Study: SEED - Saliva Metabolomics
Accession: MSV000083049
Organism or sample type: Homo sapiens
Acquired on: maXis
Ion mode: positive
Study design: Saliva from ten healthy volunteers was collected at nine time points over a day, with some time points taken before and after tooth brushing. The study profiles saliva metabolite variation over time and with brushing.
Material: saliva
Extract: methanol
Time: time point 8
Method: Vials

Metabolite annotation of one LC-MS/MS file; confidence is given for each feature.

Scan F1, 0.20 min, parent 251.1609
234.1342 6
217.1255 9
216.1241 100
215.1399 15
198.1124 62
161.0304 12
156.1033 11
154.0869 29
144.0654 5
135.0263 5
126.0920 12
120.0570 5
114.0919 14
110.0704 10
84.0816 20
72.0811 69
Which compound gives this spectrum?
C10H23N2O5+; most likely C10H22N2O5 as [M+H]+. No structure assigned.
Peaks: 234.1342: C10H20NO5+ (NH3 lost) | 216.1241: C10H18NO4+ (H2O + NH3 lost) | 215.1399: C10H19N2O3+ (2 H2O lost) | 198.1124: C10H16NO3+ (2 H2O + NH3 lost) | 156.1033: C8H14NO2+ (C2H9NO3 lost) | 154.0869: C8H12NO2+ (C2H11NO3 lost) | 126.0920: C7H12NO+ (C3H11NO4 lost) | 114.0919: C6H12NO+ (C4H11NO4 lost) | 84.0816: C5H10N+ (C5H13NO5 lost) | 72.0811: C4H10N+ (C6H13NO5 lost)
Chance of each structure for C10H22N2O5 [M+H]+: NCCCCNCC(=O)C(O)C(O)C(O)CO (in silico): 0.10 | NCCCCNCC1(O)OCC(O)C(O)C1O (in silico): 0.06 | NCCCCNC(C=O)C(O)C(O)C(O)CO (in silico): 0.04 | not listed: 0.80

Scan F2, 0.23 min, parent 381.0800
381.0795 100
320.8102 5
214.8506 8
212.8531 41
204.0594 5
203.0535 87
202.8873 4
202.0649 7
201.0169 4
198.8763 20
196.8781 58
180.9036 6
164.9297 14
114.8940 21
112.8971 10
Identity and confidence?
Unassigned.

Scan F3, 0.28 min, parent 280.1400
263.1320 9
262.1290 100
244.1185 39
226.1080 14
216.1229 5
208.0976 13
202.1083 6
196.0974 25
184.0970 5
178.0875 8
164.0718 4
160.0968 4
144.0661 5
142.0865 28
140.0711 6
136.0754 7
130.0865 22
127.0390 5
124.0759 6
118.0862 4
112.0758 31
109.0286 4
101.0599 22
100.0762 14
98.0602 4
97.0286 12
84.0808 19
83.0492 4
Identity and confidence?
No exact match. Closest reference: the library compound, CC(CO)NC(C=O)C(O)C(O)C(O)CO ([M+H]+ 238.1285), shifted by +42.0106 (+C2H2O). 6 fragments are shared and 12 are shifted. Formula C11H21NO7, [M+H]+. The scaffold is a hypothesis.
Peaks: 262.1290: C11H20NO6+ (H2O lost) | 244.1185: C11H18NO5+ (2 H2O lost) | 216.1229: C10H18NO4+ (CH2O2 + H2O lost) | 208.0976: C11H14NO3+ (H8O4 lost) | 202.1083: C9H16NO4+ (C2H6O3 lost) | 196.0974: C10H14NO3+ (CH8O4 lost) | 184.0970: C9H14NO3+ (C2H8O4 lost) | 160.0968: C7H14NO3+ (C4H8O4 lost) | 144.0661: C6H10NO3+ (C5H12O4 lost) | 142.0865: C7H12NO2+ (C4H10O5 lost) | 140.0711: C7H10NO2+ (C4H12O5 lost) | 130.0865: C6H12NO2+ (C5H10O5 lost) | 127.0390: C6H7O3+ (C5H15NO4 lost) | 124.0759: C7H10NO+ (C4H12O6 lost) | 118.0862: C5H12NO2+ (C6H10O5 lost) | 112.0758: C6H10NO+ (C5H12O6 lost) | 100.0762: C5H10NO+ (C6H12O6 lost) | 98.0602: C5H8NO+ (C6H14O6 lost) | 97.0286: C5H5O2+ (C6H17NO5 lost) | 84.0808: C5H10N+ (C6H12O7 lost)

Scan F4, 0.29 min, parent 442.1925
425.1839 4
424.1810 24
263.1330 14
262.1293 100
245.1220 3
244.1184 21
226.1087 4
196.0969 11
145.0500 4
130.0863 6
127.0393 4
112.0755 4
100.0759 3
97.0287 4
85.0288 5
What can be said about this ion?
C17H32NO12+; most likely C17H31NO12 as [M+H]+. No structure assigned.
Peaks: 424.1810: C17H30NO11+ (H2O lost) | 262.1293: C11H20NO6+ (C6H12O6 lost) | 244.1184: C11H18NO5+ (C6H14O7 lost) | 196.0969: C10H14NO3+ | 130.0863: C6H12NO2+ | 127.0393: C6H7O3+ | 85.0288: C4H5O2+

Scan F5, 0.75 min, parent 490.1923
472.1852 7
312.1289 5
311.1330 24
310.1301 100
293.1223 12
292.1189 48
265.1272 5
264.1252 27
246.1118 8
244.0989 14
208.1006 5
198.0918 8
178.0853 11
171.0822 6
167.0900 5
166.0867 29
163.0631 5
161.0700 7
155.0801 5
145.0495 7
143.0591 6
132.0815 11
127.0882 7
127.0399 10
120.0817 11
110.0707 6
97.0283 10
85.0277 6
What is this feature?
C21H32NO12+; most likely C21H31NO12 as [M+H]+. No structure assigned. Class: Carboxylic acids and derivatives.
Peaks: 472.1852: C21H30NO11+ (H2O lost) | 312.1289: C11H22NO9+ (C10H10O3 lost) | 310.1301: C15H20NO6+ (C6H12O6 lost) | 292.1189: C15H18NO5+ (C6H14O7 lost) | 264.1252: C14H18NO4+ | 246.1118: C14H16NO3+ | 244.0989: C14H14NO3+ | 198.0918: C13H12NO+ | 171.0822: C12H11O+ | 166.0867: C9H12NO2+ | 145.0495: C6H9O4+ | 132.0815: C9H10N+ | 127.0399: C6H7O3+ | 120.0817: C8H10N+ | 97.0283: C5H5O2+ | 85.0277: C4H5O2+
Chance of each structure for C21H31NO12 [M+H]+: O=C(O)C(Cc1ccccc1)NCC1(O)OCC(O)C(OC2OC(CO)C(O)C(O)C2O)C1O: 0.24 | O=C(O)C(Cc1ccccc1)NCC1(O)OC(CO)C(OC2OC(CO)C(O)C(O)C2O)C1O (in silico): 0.06 | not listed: 0.70

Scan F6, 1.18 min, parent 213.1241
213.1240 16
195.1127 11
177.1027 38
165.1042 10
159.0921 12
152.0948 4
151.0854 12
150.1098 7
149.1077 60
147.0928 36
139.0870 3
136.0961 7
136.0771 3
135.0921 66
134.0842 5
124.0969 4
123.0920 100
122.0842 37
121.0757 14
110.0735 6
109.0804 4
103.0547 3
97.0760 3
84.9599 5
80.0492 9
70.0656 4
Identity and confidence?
C10H17N2O3+; most likely C10H16N2O3 as [M+H]+. No structure assigned.
Peaks: 213.1240: precursor | 195.1127: C10H15N2O2+ (H2O lost) | 177.1027: C10H13N2O+ (2 H2O lost) | 159.0921: C10H11N2+ (3 H2O lost) | 149.1077: C9H13N2+ (CH2O2 + H2O lost) | 147.0928: C9H11N2+ (CH6O3 lost) | 135.0921: C8H11N2+ (C2H6O3 lost) | 123.0920: C7H11N2+ (C3H6O3 lost) | 122.0842: C7H10N2+• | 121.0757: C7H9N2+ (C3H8O3 lost) | 80.0492: C5H6N+ (C5H11NO3 lost) | 70.0656: C4H8N+ (C6H9NO3 lost)
Chance of each structure for C10H16N2O3 [M+H]+: 4-(5,6-dimethylpyrazin-2-yl)butane-1,2,3-triol, Cc1ncc(CC(O)C(O)CO)nc1C: 0.13 | Cc1cnc(C)c(CC(O)C(O)CO)n1 (in silico): 0.06 | Cc1cnc(CC(O)C(O)CO)c(C)n1 (in silico): 0.03 | not listed: 0.78

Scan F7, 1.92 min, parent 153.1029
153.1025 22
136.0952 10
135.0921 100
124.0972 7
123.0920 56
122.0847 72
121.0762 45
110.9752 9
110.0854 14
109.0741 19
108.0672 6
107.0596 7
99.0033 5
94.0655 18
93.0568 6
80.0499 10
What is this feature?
C8H13N2O+; most likely C8H12N2O as [M+H]+. No structure assigned. Class: Diazines.
Peaks: 153.1025: precursor | 135.0921: C8H11N2+ (H2O lost) | 123.0920: C7H11N2+ (CH2O lost) | 122.0847: C7H10N2+• | 121.0762: C7H9N2+ (CH4O lost) | 107.0596: C6H7N2+ (C2H6O lost) | 94.0655: C6H8N+ (C2H5NO lost) | 80.0499: C5H6N+ (C3H7NO lost)
Chance of each structure for C8H12N2O [M+H]+: 2-(3,6-dimethylpyrazin-2-yl)ethanol, Cc1cnc(C)c(CCO)n1: 0.14 | CCc1cncc(CCO)n1 (in silico): 0.04 | Cc1cnc(CCO)c(C)n1 (in silico): 0.03 | CCc1cnc(CCO)cn1 (in silico): 0.03 | not listed: 0.76

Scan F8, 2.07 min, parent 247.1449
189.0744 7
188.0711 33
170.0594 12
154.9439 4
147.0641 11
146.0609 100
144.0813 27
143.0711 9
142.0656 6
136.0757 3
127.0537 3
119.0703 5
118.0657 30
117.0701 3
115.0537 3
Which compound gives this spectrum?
Composition C14H19N2O2+; not identified further. Class: Carboxylic acids and derivatives.
Peaks: 188.0711: C11H10NO2+ (C3H9N lost) | 146.0609: C9H8NO+ (C5H11NO lost) | 144.0813: C10H10N+ (C4H9NO2 lost) | 142.0656: C10H8N+ (C4H11NO2 lost) | 118.0657: C8H8N+ (C6H11NO2 lost)

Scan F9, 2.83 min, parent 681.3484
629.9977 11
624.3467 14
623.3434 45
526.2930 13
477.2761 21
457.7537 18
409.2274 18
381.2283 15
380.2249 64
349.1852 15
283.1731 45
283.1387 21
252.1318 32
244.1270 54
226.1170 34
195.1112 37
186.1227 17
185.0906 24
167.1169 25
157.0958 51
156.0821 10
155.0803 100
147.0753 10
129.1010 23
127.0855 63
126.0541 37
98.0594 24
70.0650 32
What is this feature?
Level 4: C38H42F2N8O2 | [M+H]+.
Peaks: 623.3434: C36H41F2N8+ (C2H2O2 lost) | 283.1731: C14H21F2N4+ | 283.1387: C13H17F2N4O+ | 252.1318: C13H16F2N3+ | 70.0650: C4H8N+

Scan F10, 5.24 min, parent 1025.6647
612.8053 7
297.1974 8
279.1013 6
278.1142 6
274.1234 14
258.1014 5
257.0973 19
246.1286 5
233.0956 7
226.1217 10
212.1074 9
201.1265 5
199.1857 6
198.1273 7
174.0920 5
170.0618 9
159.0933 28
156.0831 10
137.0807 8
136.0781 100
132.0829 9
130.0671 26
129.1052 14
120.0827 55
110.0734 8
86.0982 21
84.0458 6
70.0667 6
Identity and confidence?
Unknown.

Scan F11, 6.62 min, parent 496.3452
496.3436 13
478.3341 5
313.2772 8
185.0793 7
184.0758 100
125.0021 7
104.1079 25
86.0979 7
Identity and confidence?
Composition C24H51NO7P+; not identified further. Class: Glycerophospholipids.
Peaks: 496.3436: precursor | 478.3341: C24H49NO6P+ (H2O lost) | 184.0758: C12H10NO+ | 104.1079: C5H14NO+ | 86.0979: C5H12N+

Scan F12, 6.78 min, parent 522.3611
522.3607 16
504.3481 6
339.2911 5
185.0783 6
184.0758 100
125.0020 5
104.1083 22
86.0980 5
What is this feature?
Composition C26H53NO7P+; not identified further.
Peaks: 522.3607: precursor | 504.3481: C26H51NO6P+ (H2O lost) | 339.2911: C21H39O3+ (C5H14NO4P lost) | 184.0758: C12H10NO+ | 104.1083: C5H14NO+

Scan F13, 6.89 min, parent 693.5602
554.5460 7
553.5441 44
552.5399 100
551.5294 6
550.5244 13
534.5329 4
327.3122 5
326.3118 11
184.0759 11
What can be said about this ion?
Composition C37H78N2O7P+; not identified further. Class: Organic phosphoric acids and derivatives.
Peaks: 552.5399: C35H70NO3+ (C2H8NO4P lost) | 550.5244: C35H68NO3+ (C2H10NO4P lost) | 184.0759: C12H10NO+

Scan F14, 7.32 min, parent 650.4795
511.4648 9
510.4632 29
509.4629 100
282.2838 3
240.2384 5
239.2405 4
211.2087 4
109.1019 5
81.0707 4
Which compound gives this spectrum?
Level 3: PE 29:0 | C34H68NO8P | [M+H]+.
Peaks: 109.1019: C8H13+

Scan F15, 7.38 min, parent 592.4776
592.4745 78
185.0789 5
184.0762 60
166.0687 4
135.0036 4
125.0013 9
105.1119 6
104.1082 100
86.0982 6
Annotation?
[M+H]+ of LPC O-24:1, C32H66NO6P.
Peaks: 592.4745: precursor | 125.0013: C2H6O4P+ | 104.1082: C5H14NO+

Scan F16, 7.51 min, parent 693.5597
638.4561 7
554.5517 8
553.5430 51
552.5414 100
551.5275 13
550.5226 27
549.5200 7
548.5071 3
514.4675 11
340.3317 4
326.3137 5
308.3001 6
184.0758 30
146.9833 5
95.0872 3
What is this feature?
Composition C37H78N2O7P+; not identified further. Class: Organic phosphoric acids and derivatives.
Peaks: 554.5517: C35H72NO3+ (C2H6NO4P lost) | 550.5226: C35H68NO3+ (C2H10NO4P lost) | 184.0758: C12H10NO+

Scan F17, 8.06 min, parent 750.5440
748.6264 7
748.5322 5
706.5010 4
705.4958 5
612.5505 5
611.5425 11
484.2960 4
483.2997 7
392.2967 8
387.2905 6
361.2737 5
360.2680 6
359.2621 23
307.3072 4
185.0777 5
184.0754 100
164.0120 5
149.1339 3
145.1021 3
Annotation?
Composition C43H77NO7P+; not identified further.
Peaks: 611.5425: C41H71O3+ (C2H6NO4P lost) | 387.2905: C25H39O3+ | 361.2737: C23H37O3+ | 184.0754: C12H10NO+ | 164.0120: C4H7NO4P+

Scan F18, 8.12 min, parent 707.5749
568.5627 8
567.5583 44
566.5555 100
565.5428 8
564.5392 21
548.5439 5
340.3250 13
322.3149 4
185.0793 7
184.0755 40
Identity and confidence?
Composition C38H80N2O7P+; not identified further. Class: Organic phosphoric acids and derivatives.
Peaks: 566.5555: C36H72NO3+ (C2H8NO4P lost) | 564.5392: C36H70NO3+ (C2H10NO4P lost) | 548.5439: C36H70NO2+ (C2H10NO5P lost) | 184.0755: C12H10NO+

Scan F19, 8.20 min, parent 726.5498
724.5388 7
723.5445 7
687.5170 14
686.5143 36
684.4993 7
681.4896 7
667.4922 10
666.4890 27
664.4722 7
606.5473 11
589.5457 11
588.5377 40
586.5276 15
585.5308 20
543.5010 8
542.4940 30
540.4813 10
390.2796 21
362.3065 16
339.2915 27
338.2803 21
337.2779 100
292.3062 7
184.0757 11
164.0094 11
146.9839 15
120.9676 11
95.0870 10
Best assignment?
Composition C41H77NO7P+; not identified further.
Peaks: 686.5143: C38H73NO7P+ (C3H4 lost) | 684.4993: C38H71NO7P+ (C3H6 lost) | 681.4896: C39H70O7P+ (C2H7N lost) | 666.4890: C38H69NO6P+ (C3H8O lost) | 664.4722: C38H67NO6P+ (C3H10O lost) | 606.5473: C38H72NO4+ (C3H5O3P lost) | 588.5377: C38H70NO3+ (C3H7O4P lost) | 542.4940: C36H64NO2+ (C5H13O5P lost) | 540.4813: C36H62NO2+ (C5H15O5P lost) | 362.3065: C23H40NO2+ | 339.2915: C21H39O3+ | 337.2779: C24H35N+• | 184.0757: C12H10NO+ | 146.9839: C4H4O4P+ | 95.0870: C7H11+

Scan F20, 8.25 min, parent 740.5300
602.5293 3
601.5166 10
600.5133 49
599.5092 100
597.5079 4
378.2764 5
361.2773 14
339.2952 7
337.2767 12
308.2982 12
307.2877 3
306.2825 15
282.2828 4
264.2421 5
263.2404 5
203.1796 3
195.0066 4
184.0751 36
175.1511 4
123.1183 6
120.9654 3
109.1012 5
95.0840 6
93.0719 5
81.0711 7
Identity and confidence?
Composition C41H75NO8P+; not identified further.
Peaks: 599.5092: C39H67O4+ (C2H8NO4P lost) | 378.2764: C19H41NO4P+ | 337.2767: C21H37O3+ | 308.2982: C20H38NO+ | 306.2825: C20H36NO+ | 195.0066: C5H8O6P+ | 123.1183: C9H15+ | 109.1012: C8H13+ | 81.0711: C6H9+

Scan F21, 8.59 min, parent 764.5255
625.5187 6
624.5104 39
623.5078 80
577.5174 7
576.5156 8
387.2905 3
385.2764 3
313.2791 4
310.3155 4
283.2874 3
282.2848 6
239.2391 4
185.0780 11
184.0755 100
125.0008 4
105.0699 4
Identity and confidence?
Composition C43H75NO8P+; not identified further.
Peaks: 625.5187: C41H69O4+ (C2H6NO4P lost) | 623.5078: C41H67O4+ (C2H8NO4P lost) | 577.5174: C37H69O4+ (C6H6NO4P lost) | 239.2391: C16H31O+ | 184.0755: C12H10NO+

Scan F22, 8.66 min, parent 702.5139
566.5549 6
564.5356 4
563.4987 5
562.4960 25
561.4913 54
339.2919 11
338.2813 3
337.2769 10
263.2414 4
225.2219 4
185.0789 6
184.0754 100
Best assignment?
Composition C38H73NO8P+; not identified further. Class: Glycerophospholipids.
Peaks: 566.5549: C36H72NO3+ (C2HO5P lost) | 564.5356: C36H70NO3+ (C2H3O5P lost) | 561.4913: C36H65O4+ (C2H8NO4P lost) | 339.2919: C21H39O3+ | 337.2769: C21H37O3+ | 225.2219: C15H29O+
